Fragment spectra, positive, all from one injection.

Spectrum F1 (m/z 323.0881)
70.0660 (18) "C4H8N+"
107.0498 (33) "C7H7O+"
116.0711 (4) "C5H10NO2+"
121.0653 (5) "C8H9O+"
130.0657 (22) "C9H8N+"
136.0760 (13) "C8H10NO+"
146.0605 (16) "C9H8NO+"
150.0779 (17)
154.0870 (13) "C8H12NO2+"
158.0605 (100) "C10H8NO+"
159.0641 (12)
172.0975 (4)
173.0715 (36) "C10H9N2O+"
174.0556 (9) "C10H8NO2+"
174.0754 (6)
182.0813 (6) "C9H12NO3+"
188.0714 (5) "C11H10NO2+"
202.0500 (7) "C11H8NO3+"
217.1189 (11)
259.0720 (16) "C13H11N2O4+ (loss of CH2O2 + H2O)"
260.0944 (9)
261.0876 (14) "C13H13N2O4+ (loss of CH2O3)"
276.0884 (7)
287.0679 (7) "C14H11N2O5+ (loss of 2 H2O)"
305.0773 (11)
306.1004 (6)
Call: Tentative composition C14H15N2O7+. Retention time: 131 s.

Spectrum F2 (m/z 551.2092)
84.0450 (6) "C4H6NO+"
96.0451 (7) "C5H6NO+"
98.0608 (7) "C5H8NO+"
126.0554 (21) "C6H8NO2+"
138.0553 (100) "C7H8NO2+"
139.0588 (8)
144.0659 (27) "C6H10NO3+"
168.0659 (16) "C8H10NO3+"
186.0766 (20) "C8H12NO4+"
276.1085 (73) "C11H18NO7+"
277.1117 (12)
Call: The ion is C22H35N2O14+. Retention time: 120 s.

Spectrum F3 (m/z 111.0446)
55.0552 (47) "C4H7+ (loss of C2O2)"
65.0395 (20) "C5H5+ (loss of CH2O2)"
69.0343 (19) "C4H5O+ (loss of C2H2O)"
70.0660 (6)
82.0422 (5)
83.0499 (100) "C5H7O+ (loss of CO)"
84.0531 (9)
111.0447 (42) "precursor"
Call: The ion is C6H7O2+. Retention time: 120 s.

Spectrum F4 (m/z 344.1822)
70.0660 (100) "C4H8N+"
72.0816 (22) "C4H10N+"
84.0450 (5) "C4H6NO+"
84.0815 (9) "C5H10N+"
86.0969 (4) "C5H12N+"
107.0498 (11) "C7H7O+"
119.0496 (4) "C8H7O+"
123.0444 (7) "C7H7O2+"
136.0760 (5) "C8H10NO+"
182.0821 (8) "C9H12NO3+"
197.1287 (9) "C10H17N2O2+"
232.1409 (11)
238.0851 (4)
245.1138 (48) "C10H17N2O5+ (loss of C5H9NO)"
246.1176 (7)
301.0789 (7)
308.1133 (6)
326.1247 (20)
327.1261 (4)
344.1811 (45) "precursor"
Call: C15H26N3O6+; most likely C15H25N3O6 as [M+H]+. No structure assigned. Retention time: 115 s.
Candidates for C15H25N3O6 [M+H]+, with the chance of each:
- Val-Pro-Glu, CC(C)C(N)C(=O)N1CCCC1C(=O)NC(CCC(=O)O)C(=O)O 53%
- something else 47%

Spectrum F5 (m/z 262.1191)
70.0659 (5) "C4H8N+"
85.0290 (4) "C4H5O2+"
86.0608 (12) "C4H8NO+"
97.0291 (5) "C5H5O2+"
98.0607 (10) "C5H8NO+"
107.0498 (89) "C7H7O+"
110.0720 (15) "C5H8N3+"
111.0559 (46) "C5H7N2O+"
115.0872 (14) "C5H11N2O+"
116.0712 (9) "C5H10NO2+"
133.0977 (12)
144.0659 (10) "C6H10NO3+"
156.0773 (17) "C6H10N3O2+"
157.0613 (100) "C6H9N2O3+"
162.0417 (14)
216.1216 (4)
244.1120 (9)
244.1547 (7)
245.1492 (6)
262.1203 (21) "precursor"
Call: C13H16N3O3+; most likely C13H15N3O3 as [M+H]+. No structure assigned. Retention time: 114 s.
Candidates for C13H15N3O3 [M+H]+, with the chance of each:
- O=C(O)C(Cc1cnc[nH]1)NCc1ccc(O)cc1 10%
- something else 90%

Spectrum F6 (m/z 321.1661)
84.0450 (5) "C4H6NO+"
96.0449 (6) "C5H6NO+"
98.0609 (8) "C5H8NO+"
125.0473 (4)
126.0554 (21) "C6H8NO2+"
138.0553 (100) "C7H8NO2+"
139.0594 (7)
144.0661 (20) "C6H10NO3+"
168.0660 (20) "C8H10NO3+"
180.1026 (5) "C10H14NO2+"
186.0765 (26) "C8H12NO4+"
276.1085 (71) "C11H18NO7+ (loss of C2H7N)"
277.1120 (15)
286.1286 (6)
304.1395 (13)
Call: The ion is C13H25N2O7+. Retention time: 120 s.

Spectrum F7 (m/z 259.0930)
70.0659 (9) "C4H8N+"
74.0245 (76) "C2H4NO2+"
81.0342 (8) "C5H5O+"
84.0451 (70) "C4H6NO+"
84.0814 (12) "C5H10N+"
86.0972 (6) "C5H12N+"
106.0657 (8) "C7H8N+"
107.0496 (8) "C7H7O+"
116.0712 (6) "C5H10NO2+"
124.0399 (6) "C6H6NO2+"
130.0504 (40) "C5H8NO3+"
130.0868 (44) "C6H12NO2+"
132.0447 (7) "C8H6NO+"
134.0607 (10) "C8H8NO+"
137.0603 (22) "C8H9O2+"
148.0397 (6) "C8H6NO2+"
150.0554 (11) "C8H8NO2+"
150.0918 (12) "C9H12NO+"
154.0865 (6) "C8H12NO2+"
160.0397 (7) "C9H6NO2+ (loss of CH9NO4)"
164.0346 (19) "C8H6NO3+ (loss of C2H9NO3)"
178.0504 (66) "C9H8NO3+ (loss of CH7NO3)"
179.0543 (8)
180.0651 (9)
188.0349 (11) "C10H6NO3+ (loss of H9NO3)"
194.0462 (10) "C9H8NO4+ (loss of CH7NO2)"
196.0975 (20)
206.0453 (100) "C10H8NO4+ (loss of 2 H2O + NH3)"
207.0488 (17)
224.0560 (36) "C10H10NO5+ (loss of H2O + NH3)"
225.0596 (6)
241.0826 (6) "C10H13N2O5+ (loss of H2O)"
242.0664 (68) "C10H12NO6+ (loss of NH3)"
242.1018 (10)
243.0699 (12)
259.0890 (11)
Call: The ion is C10H15N2O6+. Retention time: 118 s.

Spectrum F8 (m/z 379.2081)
69.0344 (10) "C4H5O+"
70.0661 (8) "C4H8N+"
72.0816 (81) "C4H10N+"
81.0342 (7) "C5H5O+"
84.0816 (20) "C5H10N+"
85.0292 (11) "C4H5O2+"
86.0970 (8) "C5H12N+"
87.0448 (9) "C4H7O2+"
97.0288 (5) "C5H5O2+"
99.0447 (6) "C5H7O2+"
104.0714 (25) "C4H10NO2+"
107.0498 (22) "C7H7O+"
108.0531 (6)
110.0721 (10)
114.0919 (15) "C6H12NO+"
150.0918 (66) "C9H12NO+"
151.0947 (6)
154.0866 (14) "C8H12NO2+"
164.1076 (6) "C10H14NO+"
180.1022 (18) "C10H14NO2+"
182.1182 (23) "C10H16NO2+"
196.0971 (12) "C10H14NO3+"
198.1130 (36) "C10H16NO3+"
216.1237 (56) "C10H18NO4+"
217.1269 (6)
217.1552 (19) "C10H21N2O3+"
249.1597 (8)
295.1660 (100) "C15H23N2O4+ (loss of CH8O4)"
296.1694 (23)
325.1770 (17) "C16H25N2O5+ (loss of 3 H2O)"
326.1800 (6)
343.1873 (79) "C16H27N2O6+ (loss of 2 H2O)"
344.1910 (20)
361.1981 (55) "C16H29N2O7+ (loss of H2O)"
362.2000 (12)
379.2086 (39) "precursor"
Call: C16H31N2O8+; most likely C16H30N2O8 as [M+H]+. No structure assigned. Class: Carboxylic acids and derivatives. Retention time: 121 s.
Candidates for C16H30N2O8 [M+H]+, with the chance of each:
- CC(C)C(NC(=O)C(NCC(=O)C(O)C(O)C(O)CO)C(C)C)C(=O)O (in silico) 12%
- CC(C)C(NC(=O)C(NCC1(O)OC(CO)C(O)C1O)C(C)C)C(=O)O (in silico) 4%
- something else 84%

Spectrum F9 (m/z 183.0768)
68.0503 (25) "C4H6N+"
80.0502 (51) "C5H6N+"
87.0448 (29) "C4H7O2+ (loss of C4H4N2O)"
94.0294 (15) "C5H4NO+ (loss of C3H7NO2)"
94.0659 (75) "C6H8N+ (loss of C2H3NO3)"
95.0611 (19) "C5H7N2+ (loss of C3H4O3)"
95.0691 (7)
96.0451 (15) "C5H6NO+ (loss of C3H5NO2)"
97.0767 (82) "C5H9N2+ (loss of C3H2O3)"
98.0800 (6)
120.0449 (10) "C7H6NO+ (loss of CH5NO2)"
124.0399 (100) "C6H6NO2+ (loss of C2H5NO)"
125.0435 (8)
137.0713 (30) "C7H9N2O+ (loss of CH2O2)"
138.0554 (12) "C7H8NO2+ (loss of CH3NO)"
138.0916 (6)
148.0396 (4) "C8H6NO2+ (loss of H2O + NH3)"
166.0504 (76) "C8H8NO3+ (loss of NH3)"
166.0858 (8)
167.0539 (11)
183.0774 (11) "precursor"
Call: C8H11N2O3+; most likely C8H10N2O3 as [M+H]+. No structure assigned. Retention time: 131 s.

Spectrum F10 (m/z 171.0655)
65.0395 (11) "C5H5+"
68.9979 (4) "C3HO2+"
69.0343 (12) "C4H5O+"
72.0452 (16)
83.0499 (8) "C5H7O+ (loss of C3H4O3)"
86.0608 (17)
89.0716 (19)
111.0446 (67) "C6H7O2+ (loss of C2H4O2)"
112.0479 (7)
126.0554 (7)
139.0394 (100) "C7H7O3+ (loss of CH4O)"
140.0427 (14)
154.0867 (8)
171.0657 (8) "precursor"
Call: C8H11O4+; most likely C8H10O4 as [M+H]+. No structure assigned. Retention time: 121 s.

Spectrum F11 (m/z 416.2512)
70.0659 (21) "C4H8N+"
72.0816 (55) "C4H10N+"
81.0340 (4) "C5H5O+"
84.0452 (22) "C4H6NO+"
84.0815 (22) "C5H10N+"
86.0972 (100) "C5H12N+"
87.1003 (5)
101.0714 (8) "C4H9N2O+"
107.0496 (5) "C7H7O+"
123.0794 (4)
129.1026 (11) "C6H13N2O+"
133.0611 (17) "C4H9N2O3+"
185.1654 (33) "C10H21N2O+"
186.0875 (19) "C7H12N3O3+"
187.0720 (25) "C7H11N2O4+"
204.0984 (72) "C7H14N3O4+"
205.1012 (7)
213.1610 (14) "C11H21N2O2+"
284.1979 (7) "C14H26N3O3+"
341.2170 (8)
399.1785 (5)
416.2471 (28)
Call: C18H34N5O6+; most likely C18H33N5O6 as [M+H]+. No structure assigned. Class: Polypeptides. Retention time: 126 s.

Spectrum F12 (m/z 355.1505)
56.0504 (4) "C3H6N+"
70.0660 (21) "C4H8N+"
74.0609 (49) "C3H8NO+"
81.0341 (9) "C5H5O+"
84.0449 (14) "C4H6NO+"
84.0816 (23) "C5H10N+"
85.0291 (5) "C4H5O2+"
87.0447 (5) "C4H7O2+"
98.0608 (5) "C5H8NO+"
102.0556 (4) "C4H8NO2+"
107.0498 (100) "C7H7O+"
108.0530 (5)
110.0604 (13) "C6H8NO+"
121.0650 (6) "C8H9O+"
127.0395 (5) "C6H7O3+"
129.1030 (5) "C6H13N2O+"
130.0501 (14) "C5H8NO3+"
130.0865 (5) "C6H12NO2+"
137.0606 (8) "C8H9O2+"
146.0816 (9) "C6H12NO3+"
148.0609 (30) "C5H10NO4+"
249.1089 (89) "C9H17N2O6+"
250.1116 (11)
337.1436 (5)
338.1227 (5)
355.1526 (62) "precursor"
Call: C16H23N2O7+; most likely C16H22N2O7 as [M+H]+. No structure assigned. Retention time: 116 s.

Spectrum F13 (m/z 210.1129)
86.0608 (7) "C4H8NO+"
87.0448 (15) "C4H7O2+"
104.0713 (40) "C4H10NO2+"
107.0498 (100) "C7H7O+"
108.0531 (10)
146.0605 (13) "C9H8NO+ (loss of C2H8O2)"
164.0711 (23) "C9H10NO2+ (loss of C2H6O)"
193.0982 (4)
210.1133 (7) "precursor"
Call: The ion is C11H16NO3+. Retention time: 123 s.

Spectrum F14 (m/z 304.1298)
107.0497 (100) "C7H7O+"
108.0529 (7)
110.0718 (53) "C5H8N3+"
130.0656 (9) "C9H8N+"
146.0603 (5) "C9H8NO+"
152.0822 (23) "C7H10N3O+"
156.0771 (18) "C6H10N3O2+"
158.0604 (35) "C10H8NO+"
173.0714 (13) "C10H9N2O+"
180.0772 (7) "C8H10N3O2+"
198.0879 (49) "C8H12N3O3+"
199.0914 (5)
259.0716 (6)
304.1301 (35) "precursor"
Call: C15H18N3O4+; most likely C15H17N3O4 as [M+H]+. No structure assigned. Class: Carboxylic acids and derivatives. Retention time: 128 s.

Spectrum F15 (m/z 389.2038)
100.0763 (100) "C5H10NO+"
101.0796 (5)
117.1028 (28) "C5H13N2O+"
168.0659 (9) "C8H10NO3+"
177.0663 (7) "C9H9N2O2+"
178.0503 (12) "C9H8NO3+"
195.0770 (5) "C9H11N2O3+"
227.1032 (9) "C10H15N2O4+"
237.0874 (6)
312.1541 (5)
343.1981 (4)
371.1934 (43) "C16H27N4O6+ (loss of H2O)"
372.1967 (10)
389.2031 (12) "precursor"
Call: C16H29N4O7+; most likely C16H28N4O7 as [M+H]+. No structure assigned. Retention time: 118 s.
Candidates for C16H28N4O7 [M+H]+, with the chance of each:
- CC(=O)NCCCNC(=O)CC(O)(CC(=O)NCCCNC(C)=O)C(=O)O (in silico) 21%
- something else 79%

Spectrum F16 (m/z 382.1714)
69.0341 (15) "C4H5O+"
70.0660 (77) "C4H8N+"
72.0452 (21) "C3H6NO+"
72.0814 (20) "C4H10N+"
81.0340 (18) "C5H5O+"
85.0292 (22) "C4H5O2+"
90.0557 (45) "C3H8NO2+"
97.0290 (11) "C5H5O2+"
107.0498 (47) "C7H7O+"
109.0289 (22) "C6H5O2+"
110.0713 (15)
116.0343 (19) "C4H6NO3+"
118.0869 (10) "C5H12NO2+"
124.0755 (16) "C7H10NO+"
124.0869 (14)
127.0395 (22) "C6H7O3+"
131.0702 (14) "C6H11O3+"
138.0549 (13) "C7H8NO2+"
142.0864 (16) "C7H12NO2+"
163.0874 (26)
170.0922 (21)
184.0973 (27) "C9H14NO3+"
186.1600 (8)
199.0601 (17) "C9H11O5+"
202.1079 (69) "C9H16NO4+"
220.1189 (31) "C9H18NO5+"
234.0973 (13)
297.1453 (69)
328.1397 (57)
346.1482 (22)
347.1219 (12)
364.1613 (100) "C15H26NO9+ (loss of H2O)"
365.1265 (25)
365.1679 (16)
366.1288 (16)
382.1667 (19)
Call: C15H28NO10+; most likely C15H27NO10 as [M+H]+. No structure assigned. Retention time: 116 s.

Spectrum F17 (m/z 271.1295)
70.0660 (24) "C4H8N+"
72.0815 (7) "C4H10N+"
81.0343 (69) "C5H5O+"
82.0659 (28) "C5H8N+"
84.0817 (9) "C5H10N+"
85.0290 (8) "C4H5O2+"
86.0607 (7) "C4H8NO+"
94.0658 (20) "C6H8N+"
97.0289 (8) "C5H5O2+"
99.0446 (7) "C5H7O2+"
108.0450 (11) "C6H6NO+"
110.0607 (9) "C6H8NO+"
120.0815 (10) "C8H10N+"
127.0395 (7) "C6H7O3+"
128.0712 (88) "C6H10NO2+"
137.0712 (15) "C7H9N2O+"
138.0916 (11) "C8H12NO+"
146.0968 (10) "C10H12N+"
152.0711 (7) "C8H10NO2+"
162.0918 (39) "C10H12NO+"
166.0863 (9) "C9H12NO2+"
173.0922 (8) "C7H13N2O3+ (loss of C5H6O2)"
174.0919 (27) "C11H12NO+ (loss of CH7NO4)"
181.1341 (12) "C10H17N2O+ (loss of C2H2O4)"
182.0581 (11) "C9H10O4+•"
192.1027 (25) "C11H14NO2+ (loss of CH5NO3)"
194.0808 (9)
205.0980 (32) "C11H13N2O2+ (loss of CH6O3)"
210.1131 (43) "C11H16NO3+ (loss of CH3NO2)"
212.0917 (8)
217.0980 (11) "C12H13N2O2+ (loss of 3 H2O)"
235.1086 (8) "C12H15N2O3+ (loss of 2 H2O)"
253.0900 (9)
253.1192 (17) "C12H17N2O4+ (loss of H2O)"
254.1027 (34) "C12H16NO5+ (loss of NH3)"
271.1306 (100) "precursor"
Call: The ion is C12H19N2O5+. Retention time: 113 s.

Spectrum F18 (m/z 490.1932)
69.0343 (14) "C4H5O+"
70.0658 (15) "C4H8N+"
72.0816 (19) "C4H10N+"
81.0341 (11) "C5H5O+"
84.0448 (10) "C4H6NO+"
84.0814 (14) "C5H10N+"
85.0291 (44) "C4H5O2+"
86.0972 (29) "C5H12N+"
91.0549 (13) "C7H7+"
97.0292 (28) "C5H5O2+"
107.0502 (10) "C7H7O+"
112.0395 (6) "C5H6NO2+"
120.0813 (46) "C8H10N+"
126.0555 (7) "C6H8NO2+"
127.0396 (15) "C6H7O3+"
129.1028 (11)
132.0810 (38) "C9H10N+"
138.0551 (22) "C7H8NO2+"
143.0580 (11)
154.0866 (6) "C8H12NO2+"
166.0733 (8)
166.0866 (35) "C9H12NO2+"
178.0864 (12) "C10H12NO2+"
198.0922 (11) "C13H12NO+"
204.0869 (13) "C8H14NO5+"
244.0973 (16) "C14H14NO3+"
246.1125 (13)
264.1230 (39)
292.1186 (74) "C15H18NO5+"
293.1212 (19)
310.1291 (100) "C15H20NO6+"
311.1318 (19)
454.1711 (17)
472.1823 (68)
473.1829 (24)
490.1925 (13) "precursor"
Call: C21H32NO12+; most likely C21H31NO12 as [M+H]+. No structure assigned. Retention time: 117 s.
Candidates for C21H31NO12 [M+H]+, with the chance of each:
- O=C(O)C(Cc1ccccc1)NCC1(O)OCC(O)C(OC2OC(CO)C(O)C(O)C2O)C1O 19%
- O=C(O)C(Cc1ccccc1)NCC1(O)OC(CO)C(OC2OC(CO)C(O)C(O)C2O)C1O (in silico) 5%
- something else 76%

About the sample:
Organism or sample type: Cyrtopodium glutiniferum
MS platform: Q Exactive Plus
Preparation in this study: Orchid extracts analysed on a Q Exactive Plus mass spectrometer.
Study design: Extracts of the orchid Cyrtopodium glutiniferum from the Brazilian Atlantic Forest were profiled by LC-MS for bioprospecting of potentially therapeutic compounds. Runs come from two sample groups, each with three samples injected in triplicate.
Study: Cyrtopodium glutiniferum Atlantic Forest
